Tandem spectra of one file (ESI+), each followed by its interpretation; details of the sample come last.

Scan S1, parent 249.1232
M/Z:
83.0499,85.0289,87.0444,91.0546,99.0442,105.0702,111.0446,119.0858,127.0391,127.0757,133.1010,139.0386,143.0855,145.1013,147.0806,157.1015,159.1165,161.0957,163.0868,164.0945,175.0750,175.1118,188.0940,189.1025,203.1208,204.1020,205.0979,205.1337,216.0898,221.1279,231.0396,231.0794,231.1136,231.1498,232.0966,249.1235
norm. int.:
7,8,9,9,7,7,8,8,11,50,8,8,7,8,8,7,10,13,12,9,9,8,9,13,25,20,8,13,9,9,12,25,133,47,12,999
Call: Ion formula C13H17N2O3+; adduct and structure open. Confidence 0.98. Retention time: 132 s.
Annotated peaks: 83.0499 = C5H7O+; 85.0289 = C4H5O2+; 87.0444 = C4H7O2+; 91.0546 = C7H7+; 99.0442 = C5H7O2+; 105.0702 = C8H9+; 111.0446 = C6H7O2+; 119.0858 = C9H11+; 127.0391 = C6H7O3+; 127.0757 = C7H11O2+; 139.0386 = C7H7O3+; 143.0855 = C11H11+; 147.0806 = C10H11O+; 159.1165 = C12H15+; 161.0957 = C11H13O+; 163.0868 = C9H11N2O+; 175.0750 = C11H11O2+; 175.1118 = C12H15O+; 189.1025 = C11H13N2O+; 204.1020 = C12H14NO2+; 205.0979 = C11H13N2O2+; 205.1337 = C12H17N2O+; 231.1136 = C13H15N2O2+; 249.1235 = C13H17N2O3+ precursor

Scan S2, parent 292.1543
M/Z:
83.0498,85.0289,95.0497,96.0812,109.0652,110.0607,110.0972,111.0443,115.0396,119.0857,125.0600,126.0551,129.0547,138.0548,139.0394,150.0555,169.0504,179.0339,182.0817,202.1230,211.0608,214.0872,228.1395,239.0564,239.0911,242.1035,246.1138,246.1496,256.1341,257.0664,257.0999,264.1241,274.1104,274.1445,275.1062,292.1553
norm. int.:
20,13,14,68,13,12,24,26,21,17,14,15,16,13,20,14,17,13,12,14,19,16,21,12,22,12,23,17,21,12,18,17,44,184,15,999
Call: C16H22NO4+; most likely C16H21NO4 as [M+H]+. No structure assigned. Confidence 0.73. Retention time: 133 s.
Annotated peaks: 83.0498 = C5H7O+; 85.0289 = C4H5O2+; 95.0497 = C6H7O+; 96.0812 = C6H10N+; 109.0652 = C7H9O+; 110.0607 = C6H8NO+; 110.0972 = C7H12N+; 111.0443 = C6H7O2+; 115.0396 = C5H7O3+; 119.0857 = C9H11+; 125.0600 = C7H9O2+; 126.0551 = C6H8NO2+; 129.0547 = C6H9O3+; 138.0548 = C7H8NO2+; 139.0394 = C7H7O3+; 150.0555 = C8H8NO2+; 169.0504 = C8H9O4+; 179.0339 = C9H7O4+; 182.0817 = C9H12NO3+; 202.1230 = C13H16NO+; 214.0872 = C13H12NO2+; 228.1395 = C15H18NO+; 246.1138 = C14H16NO3+; 246.1496 = C15H20NO2+; 256.1341 = C16H18NO2+; 264.1241 = C14H18NO4+; 274.1445 = C16H20NO3+; 292.1553 = C16H22NO4+ precursor

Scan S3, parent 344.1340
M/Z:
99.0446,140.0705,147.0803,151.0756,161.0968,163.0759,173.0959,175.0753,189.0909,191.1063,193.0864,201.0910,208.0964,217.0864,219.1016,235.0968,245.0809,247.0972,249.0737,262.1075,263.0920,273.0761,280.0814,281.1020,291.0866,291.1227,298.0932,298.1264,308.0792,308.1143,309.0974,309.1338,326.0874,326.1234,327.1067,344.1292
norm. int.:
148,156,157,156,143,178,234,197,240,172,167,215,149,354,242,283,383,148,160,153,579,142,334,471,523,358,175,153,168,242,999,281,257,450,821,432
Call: Ion formula C15H22NO8+; adduct and structure open. Confidence 1.00. Retention time: 135 s.
Annotated peaks: 99.0446 = C5H7O2+; 147.0803 = C10H11O+; 151.0756 = C9H11O2+; 161.0968 = C11H13O+; 163.0759 = C10H11O2+; 175.0753 = C11H11O2+; 189.0909 = C12H13O2+; 191.1063 = C12H15O2+; 193.0864 = C11H13O3+; 201.0910 = C13H13O2+; 217.0864 = C13H13O3+; 219.1016 = C13H15O3+; 235.0968 = C13H15O4+; 245.0809 = C14H13O4+; 247.0972 = C14H15O4+; 262.1075 = C14H16NO4+; 263.0920 = C14H15O5+; 273.0761 = C15H13O5+; 280.0814 = C13H14NO6+; 281.1020 = C14H17O6+; 291.0866 = C15H15O6+; 298.0932 = C13H16NO7+; 308.1143 = C15H18NO6+; 309.0974 = C15H17O7+; 326.1234 = C15H20NO7+

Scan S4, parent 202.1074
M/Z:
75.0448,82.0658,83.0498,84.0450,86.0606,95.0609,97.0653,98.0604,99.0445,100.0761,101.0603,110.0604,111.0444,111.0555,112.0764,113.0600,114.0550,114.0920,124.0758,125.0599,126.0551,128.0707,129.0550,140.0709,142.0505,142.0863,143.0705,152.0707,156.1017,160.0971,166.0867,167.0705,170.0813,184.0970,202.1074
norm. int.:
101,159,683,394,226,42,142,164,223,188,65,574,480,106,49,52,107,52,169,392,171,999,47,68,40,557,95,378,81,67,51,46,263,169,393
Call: Ion formula C9H16NO4+; adduct and structure open. Confidence 1.00. Retention time: 137 s.
Annotated peaks: 75.0448 = C3H7O2+; 82.0658 = C5H8N+; 83.0498 = C5H7O+; 84.0450 = C4H6NO+; 86.0606 = C4H8NO+; 97.0653 = C6H9O+; 98.0604 = C5H8NO+; 99.0445 = C5H7O2+; 100.0761 = C5H10NO+; 101.0603 = C5H9O2+; 110.0604 = C6H8NO+; 111.0444 = C6H7O2+; 112.0764 = C6H10NO+; 113.0600 = C6H9O2+; 114.0550 = C5H8NO2+; 114.0920 = C6H12NO+; 124.0758 = C7H10NO+; 125.0599 = C7H9O2+; 126.0551 = C6H8NO2+; 128.0707 = C6H10NO2+; 129.0550 = C6H9O3+; 140.0709 = C7H10NO2+; 142.0505 = C6H8NO3+; 142.0863 = C7H12NO2+; 143.0705 = C7H11O3+; 152.0707 = C8H10NO2+; 156.1017 = C8H14NO2+; 160.0971 = C7H14NO3+; 166.0867 = C9H12NO2+; 167.0705 = C9H11O3+; 170.0813 = C8H12NO3+; 184.0970 = C9H14NO3+; 202.1074 = C9H16NO4+ precursor

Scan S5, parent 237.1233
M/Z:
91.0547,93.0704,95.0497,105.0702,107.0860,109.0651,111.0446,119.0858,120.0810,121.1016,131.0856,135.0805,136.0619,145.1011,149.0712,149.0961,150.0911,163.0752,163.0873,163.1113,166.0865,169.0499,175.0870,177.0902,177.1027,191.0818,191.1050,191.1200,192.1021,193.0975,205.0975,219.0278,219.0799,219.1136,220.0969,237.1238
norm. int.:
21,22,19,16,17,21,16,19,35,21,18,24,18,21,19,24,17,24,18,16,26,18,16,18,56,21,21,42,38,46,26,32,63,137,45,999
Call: Ion formula C12H17N2O3+; adduct and structure open. Confidence 0.99. Retention time: 137 s.
Annotated peaks: 91.0547 = C7H7+; 93.0704 = C7H9+; 95.0497 = C6H7O+; 105.0702 = C8H9+; 107.0860 = C8H11+; 109.0651 = C7H9O+; 111.0446 = C6H7O2+; 119.0858 = C9H11+; 120.0810 = C8H10N+; 121.1016 = C9H13+; 131.0856 = C10H11+; 135.0805 = C9H11O+; 149.0712 = C8H9N2O+; 149.0961 = C10H13O+; 150.0911 = C9H12NO+; 163.0752 = C10H11O2+; 163.0873 = C9H11N2O+; 163.1113 = C11H15O+; 166.0865 = C9H12NO2+; 175.0870 = C10H11N2O+; 177.1027 = C10H13N2O+; 191.0818 = C10H11N2O2+; 192.1021 = C11H14NO2+; 193.0975 = C10H13N2O2+; 205.0975 = C11H13N2O2+; 219.1136 = C12H15N2O2+; 220.0969 = C12H14NO3+; 237.1238 = C12H17N2O3+ precursor

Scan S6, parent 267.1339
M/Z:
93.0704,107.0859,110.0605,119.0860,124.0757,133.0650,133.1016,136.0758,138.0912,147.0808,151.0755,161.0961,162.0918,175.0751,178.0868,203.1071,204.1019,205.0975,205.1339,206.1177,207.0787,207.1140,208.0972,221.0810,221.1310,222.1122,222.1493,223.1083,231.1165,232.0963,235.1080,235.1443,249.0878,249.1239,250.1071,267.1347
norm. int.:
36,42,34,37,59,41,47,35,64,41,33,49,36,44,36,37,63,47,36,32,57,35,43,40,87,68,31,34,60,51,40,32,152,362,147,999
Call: Ion formula C13H19N2O4+; adduct and structure open. Confidence 0.95. Retention time: 141 s.
Annotated peaks: 93.0704 = C7H9+; 107.0859 = C8H11+; 110.0605 = C6H8NO+; 119.0860 = C9H11+; 124.0757 = C7H10NO+; 133.0650 = C9H9O+; 136.0758 = C8H10NO+; 138.0912 = C8H12NO+; 147.0808 = C10H11O+; 151.0755 = C9H11O2+; 161.0961 = C11H13O+; 162.0918 = C10H12NO+; 175.0751 = C11H11O2+; 178.0868 = C10H12NO2+; 204.1019 = C12H14NO2+; 205.0975 = C11H13N2O2+; 205.1339 = C12H17N2O+; 206.1177 = C12H16NO2+; 207.1140 = C11H15N2O2+; 208.0972 = C11H14NO3+; 221.0810 = C12H13O4+; 223.1083 = C11H15N2O3+; 235.1080 = C12H15N2O3+; 249.1239 = C13H17N2O3+; 267.1347 = C13H19N2O4+ precursor

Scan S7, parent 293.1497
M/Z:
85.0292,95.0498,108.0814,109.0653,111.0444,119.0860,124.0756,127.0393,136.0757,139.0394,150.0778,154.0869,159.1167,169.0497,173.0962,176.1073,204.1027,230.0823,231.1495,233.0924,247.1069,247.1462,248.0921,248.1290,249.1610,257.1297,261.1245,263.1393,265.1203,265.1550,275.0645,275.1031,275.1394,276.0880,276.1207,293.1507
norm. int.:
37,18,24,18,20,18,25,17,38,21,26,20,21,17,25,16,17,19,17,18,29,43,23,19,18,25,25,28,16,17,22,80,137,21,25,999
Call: Ion formula C15H21N2O4+; adduct and structure open. Confidence 0.94. Retention time: 142 s.
Annotated peaks: 85.0292 = C4H5O2+; 95.0498 = C6H7O+; 108.0814 = C7H10N+; 109.0653 = C7H9O+; 111.0444 = C6H7O2+; 119.0860 = C9H11+; 124.0756 = C7H10NO+; 127.0393 = C6H7O3+; 136.0757 = C8H10NO+; 139.0394 = C7H7O3+; 154.0869 = C8H12NO2+; 159.1167 = C12H15+; 169.0497 = C8H9O4+; 176.1073 = C11H14NO+; 204.1027 = C12H14NO2+; 230.0823 = C13H12NO3+; 231.1495 = C14H19N2O+; 233.0924 = C12H13N2O3+; 248.0921 = C13H14NO4+; 248.1290 = C14H18NO3+; 249.1610 = C14H21N2O2+; 257.1297 = C15H17N2O2+; 261.1245 = C14H17N2O3+; 263.1393 = C14H19N2O3+; 265.1550 = C14H21N2O3+; 275.1394 = C15H19N2O3+; 293.1507 = C15H21N2O4+ precursor

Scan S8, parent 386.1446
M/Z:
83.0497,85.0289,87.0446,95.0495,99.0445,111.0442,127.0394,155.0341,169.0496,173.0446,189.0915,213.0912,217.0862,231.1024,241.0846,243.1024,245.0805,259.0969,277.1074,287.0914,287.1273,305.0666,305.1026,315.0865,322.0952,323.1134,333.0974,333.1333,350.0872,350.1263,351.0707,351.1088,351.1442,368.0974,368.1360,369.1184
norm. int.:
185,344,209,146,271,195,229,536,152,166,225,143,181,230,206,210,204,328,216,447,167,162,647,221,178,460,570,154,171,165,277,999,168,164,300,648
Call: Ion formula C17H24NO9+; adduct and structure open. Confidence 1.00. Retention time: 143 s.
Annotated peaks: 83.0497 = C5H7O+; 85.0289 = C4H5O2+; 87.0446 = C4H7O2+; 95.0495 = C6H7O+; 99.0445 = C5H7O2+; 111.0442 = C6H7O2+; 127.0394 = C6H7O3+; 155.0341 = C7H7O4+; 169.0496 = C8H9O4+; 173.0446 = C7H9O5+; 189.0915 = C12H13O2+; 213.0912 = C14H13O2+; 217.0862 = C13H13O3+; 231.1024 = C14H15O3+; 243.1024 = C15H15O3+; 259.0969 = C15H15O4+; 277.1074 = C15H17O5+; 287.0914 = C16H15O5+; 305.0666 = C15H13O7+; 305.1026 = C16H17O6+; 315.0865 = C17H15O6+; 323.1134 = C16H19O7+; 333.0974 = C17H17O7+; 351.1088 = C17H19O8+; 368.1360 = C17H22NO8+; 369.1184 = C17H21O9+

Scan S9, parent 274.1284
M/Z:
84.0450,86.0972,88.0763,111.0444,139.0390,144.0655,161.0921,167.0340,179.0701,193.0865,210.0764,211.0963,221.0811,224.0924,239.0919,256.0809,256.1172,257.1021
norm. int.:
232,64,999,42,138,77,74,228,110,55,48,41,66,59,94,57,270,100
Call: Ion formula C12H20NO6+; adduct and structure open. Confidence 0.99. Retention time: 144 s.
Annotated peaks: 84.0450 = C4H6NO+; 86.0972 = C5H12N+; 88.0763 = C4H10NO+; 111.0444 = C6H7O2+; 139.0390 = C7H7O3+; 144.0655 = C6H10NO3+; 179.0701 = C10H11O3+; 193.0865 = C11H13O3+; 210.0764 = C10H12NO4+; 211.0963 = C11H15O4+; 221.0811 = C12H13O4+; 224.0924 = C11H14NO4+; 239.0919 = C12H15O5+; 257.1021 = C12H17O6+

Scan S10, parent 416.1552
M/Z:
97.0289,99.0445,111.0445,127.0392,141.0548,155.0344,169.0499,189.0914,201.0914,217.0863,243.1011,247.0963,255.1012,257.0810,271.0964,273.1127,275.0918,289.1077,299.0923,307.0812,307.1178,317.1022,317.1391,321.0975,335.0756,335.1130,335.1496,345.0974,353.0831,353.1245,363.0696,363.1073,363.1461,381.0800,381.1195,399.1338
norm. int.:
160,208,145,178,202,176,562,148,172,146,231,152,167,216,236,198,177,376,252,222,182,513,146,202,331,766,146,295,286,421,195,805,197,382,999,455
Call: C18H26NO10+; most likely C18H22O10 as [M+NH4]+. No structure assigned. Confidence 0.95. Retention time: 145 s.
Annotated peaks: 97.0289 = C5H5O2+; 99.0445 = C5H7O2+; 111.0445 = C6H7O2+; 127.0392 = C6H7O3+; 141.0548 = C7H9O3+; 155.0344 = C7H7O4+; 169.0499 = C8H9O4+; 189.0914 = C12H13O2+; 201.0914 = C13H13O2+; 217.0863 = C13H13O3+; 257.0810 = C15H13O4+; 271.0964 = C16H15O4+; 273.1127 = C16H17O4+; 275.0918 = C15H15O5+; 289.1077 = C16H17O5+; 299.0923 = C17H15O5+; 307.0812 = C15H15O7+; 307.1178 = C16H19O6+; 317.1022 = C17H17O6+; 321.0975 = C16H17O7+; 335.1130 = C17H19O7+; 345.0974 = C18H17O7+; 353.1245 = C17H21O8+; 363.1073 = C18H19O8+; 381.1195 = C18H21O9+

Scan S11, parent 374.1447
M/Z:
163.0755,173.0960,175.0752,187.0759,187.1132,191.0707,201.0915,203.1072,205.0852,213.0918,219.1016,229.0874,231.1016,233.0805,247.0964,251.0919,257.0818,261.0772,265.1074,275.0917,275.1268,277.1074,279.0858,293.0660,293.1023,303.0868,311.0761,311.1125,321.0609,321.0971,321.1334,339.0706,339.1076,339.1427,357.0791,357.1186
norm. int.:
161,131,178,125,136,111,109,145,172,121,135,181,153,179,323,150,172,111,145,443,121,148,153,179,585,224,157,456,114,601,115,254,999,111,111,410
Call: Ion formula C16H24NO9+; adduct and structure open. Confidence 1.00. Retention time: 146 s.
Annotated peaks: 163.0755 = C10H11O2+; 175.0752 = C11H11O2+; 187.0759 = C12H11O2+; 187.1132 = C13H15O+; 191.0707 = C11H11O3+; 201.0915 = C13H13O2+; 203.1072 = C13H15O2+; 213.0918 = C14H13O2+; 219.1016 = C13H15O3+; 229.0874 = C14H13O3+; 231.1016 = C14H15O3+; 247.0964 = C14H15O4+; 251.0919 = C13H15O5+; 257.0818 = C15H13O4+; 261.0772 = C14H13O5+; 265.1074 = C14H17O5+; 275.0917 = C15H15O5+; 277.1074 = C15H17O5+; 293.0660 = C14H13O7+; 293.1023 = C15H17O6+; 303.0868 = C16H15O6+; 311.0761 = C14H15O8+; 311.1125 = C15H19O7+; 321.0971 = C16H17O7+; 339.1076 = C16H19O8+; 357.1186 = C16H21O9+

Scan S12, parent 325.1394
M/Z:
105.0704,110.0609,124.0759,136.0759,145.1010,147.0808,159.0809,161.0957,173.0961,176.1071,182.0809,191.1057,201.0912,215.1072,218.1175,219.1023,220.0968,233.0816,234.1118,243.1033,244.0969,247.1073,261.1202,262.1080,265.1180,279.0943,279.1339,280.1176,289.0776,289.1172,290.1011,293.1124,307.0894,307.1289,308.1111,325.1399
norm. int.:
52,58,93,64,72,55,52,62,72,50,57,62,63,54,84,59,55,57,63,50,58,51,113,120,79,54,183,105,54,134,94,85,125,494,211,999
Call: Ion formula C15H21N2O6+; adduct and structure open. Confidence 0.99. Retention time: 147 s.
Annotated peaks: 105.0704 = C8H9+; 110.0609 = C6H8NO+; 124.0759 = C7H10NO+; 136.0759 = C8H10NO+; 147.0808 = C10H11O+; 159.0809 = C11H11O+; 161.0957 = C11H13O+; 176.1071 = C11H14NO+; 182.0809 = C9H12NO3+; 201.0912 = C13H13O2+; 215.1072 = C14H15O2+; 218.1175 = C13H16NO2+; 219.1023 = C13H15O3+; 220.0968 = C12H14NO3+; 233.0816 = C13H13O4+; 244.0969 = C14H14NO3+; 262.1080 = C14H16NO4+; 279.1339 = C14H19N2O4+; 307.1289 = C15H19N2O5+; 325.1399 = C15H21N2O6+ precursor

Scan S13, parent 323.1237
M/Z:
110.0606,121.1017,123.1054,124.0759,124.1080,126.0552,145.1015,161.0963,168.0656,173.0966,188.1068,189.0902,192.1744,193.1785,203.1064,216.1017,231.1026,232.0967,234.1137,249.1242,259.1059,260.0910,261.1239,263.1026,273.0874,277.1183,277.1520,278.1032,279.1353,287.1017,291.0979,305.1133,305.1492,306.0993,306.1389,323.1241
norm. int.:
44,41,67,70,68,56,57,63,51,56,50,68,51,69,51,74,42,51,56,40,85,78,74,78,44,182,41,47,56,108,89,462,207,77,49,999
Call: Ion formula C15H19N2O6+; adduct and structure open. Confidence 0.99. Retention time: 147 s.
Annotated peaks: 110.0606 = C6H8NO+; 121.1017 = C9H13+; 124.0759 = C7H10NO+; 126.0552 = C6H8NO2+; 161.0963 = C11H13O+; 168.0656 = C8H10NO3+; 188.1068 = C12H14NO+; 203.1064 = C13H15O2+; 216.1017 = C13H14NO2+; 231.1026 = C14H15O3+; 232.0967 = C13H14NO3+; 234.1137 = C13H16NO3+; 249.1242 = C13H17N2O3+; 259.1059 = C11H17NO6+•; 261.1239 = C14H17N2O3+; 263.1026 = C13H15N2O4+; 273.0874 = C14H13N2O4+; 277.1183 = C14H17N2O4+; 278.1032 = C14H16NO5+; 279.1353 = C14H19N2O4+; 291.0979 = C14H15N2O5+; 305.1133 = C15H17N2O5+; 306.0993 = C15H16NO6+; 323.1241 = C15H19N2O6+ precursor

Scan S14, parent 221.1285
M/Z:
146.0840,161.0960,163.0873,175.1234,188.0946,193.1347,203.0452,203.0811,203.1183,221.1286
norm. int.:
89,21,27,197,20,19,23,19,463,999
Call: Ion formula C12H17N2O2+; adduct and structure open. Confidence 1.00. Retention time: 148 s.
Annotated peaks: 146.0840 = C9H10N2+•; 161.0960 = C11H13O+; 163.0873 = C9H11N2O+; 175.1234 = C11H15N2+; 193.1347 = C11H17N2O+; 203.1183 = C12H15N2O+; 221.1286 = C12H17N2O2+ precursor

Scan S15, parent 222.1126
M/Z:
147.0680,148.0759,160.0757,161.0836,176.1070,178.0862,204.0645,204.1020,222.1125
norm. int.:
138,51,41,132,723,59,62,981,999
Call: C12H16NO3+; most likely C12H15NO3 as [M+H]+. No structure assigned. Confidence 0.92. Retention time: 152 s.
Annotated peaks: 147.0680 = C9H9NO+•; 148.0759 = C9H10NO+; 160.0757 = C10H10NO+; 161.0836 = C10H11NO+•; 176.1070 = C11H14NO+; 178.0862 = C10H12NO2+; 204.1020 = C12H14NO2+; 222.1125 = C12H16NO3+ precursor

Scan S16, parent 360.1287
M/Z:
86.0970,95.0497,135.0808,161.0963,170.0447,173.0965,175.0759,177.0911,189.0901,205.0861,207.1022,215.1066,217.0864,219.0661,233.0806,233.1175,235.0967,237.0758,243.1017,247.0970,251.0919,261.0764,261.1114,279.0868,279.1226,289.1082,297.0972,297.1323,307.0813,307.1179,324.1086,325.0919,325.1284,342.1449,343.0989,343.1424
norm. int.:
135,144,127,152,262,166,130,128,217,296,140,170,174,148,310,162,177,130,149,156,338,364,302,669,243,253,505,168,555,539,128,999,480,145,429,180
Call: Ion formula C15H22NO9+; adduct and structure open. Confidence 0.99. Retention time: 153 s.
Annotated peaks: 95.0497 = C6H7O+; 135.0808 = C9H11O+; 161.0963 = C11H13O+; 170.0447 = C7H8NO4+; 175.0759 = C11H11O2+; 177.0911 = C11H13O2+; 205.0861 = C12H13O3+; 207.1022 = C12H15O3+; 215.1066 = C14H15O2+; 217.0864 = C13H13O3+; 219.0661 = C12H11O4+; 233.1175 = C14H17O3+; 235.0967 = C13H15O4+; 237.0758 = C12H13O5+; 247.0970 = C14H15O4+; 251.0919 = C13H15O5+; 261.0764 = C14H13O5+; 279.0868 = C14H15O6+; 297.0972 = C14H17O7+; 307.0813 = C15H15O7+; 324.1086 = C15H18NO7+; 325.0919 = C15H17O8+

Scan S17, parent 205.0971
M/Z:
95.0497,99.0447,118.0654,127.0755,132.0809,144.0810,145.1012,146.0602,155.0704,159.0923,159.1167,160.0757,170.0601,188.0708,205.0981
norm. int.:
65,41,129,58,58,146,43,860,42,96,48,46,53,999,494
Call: [M+H]+ of C11H12N2O2. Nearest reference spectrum Tryptophan, NC(Cc1c[nH]c2ccccc12)C(=O)O; the fit is partial, so an isomer is as likely. Could also be O=C(O)CNCc1c[nH]c2ccccc12. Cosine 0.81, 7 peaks. Retention time: 159 s.
Annotated peaks: 118.0654 = C8H8N+; 132.0809 = C9H10N+; 144.0810 = C10H10N+; 146.0602 = C9H8NO+; 159.0923 = C10H11N2+; 160.0757 = C10H10NO+; 170.0601 = C11H8NO+; 188.0708 = C11H10NO2+; 205.0981 = C11H13N2O2+ precursor

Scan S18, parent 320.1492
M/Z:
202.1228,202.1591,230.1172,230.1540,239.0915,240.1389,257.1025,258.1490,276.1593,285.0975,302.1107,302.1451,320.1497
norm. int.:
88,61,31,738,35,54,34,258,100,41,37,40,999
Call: C17H22NO5+; most likely C17H21NO5 as [M+H]+. No structure assigned. Confidence 0.88. Retention time: 171 s.
Annotated peaks: 202.1228 = C13H16NO+; 202.1591 = C14H20N+; 230.1540 = C15H20NO+; 239.0915 = C12H15O5+; 240.1389 = C16H18NO+; 258.1490 = C16H20NO2+; 276.1593 = C16H22NO3+; 320.1497 = C17H22NO5+ precursor

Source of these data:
Source given for the study: environmental samples
Instrument: Q Exactive
Preparation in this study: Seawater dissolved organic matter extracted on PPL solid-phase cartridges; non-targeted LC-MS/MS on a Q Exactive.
Extract: PPL solid-phase extraction
Setting: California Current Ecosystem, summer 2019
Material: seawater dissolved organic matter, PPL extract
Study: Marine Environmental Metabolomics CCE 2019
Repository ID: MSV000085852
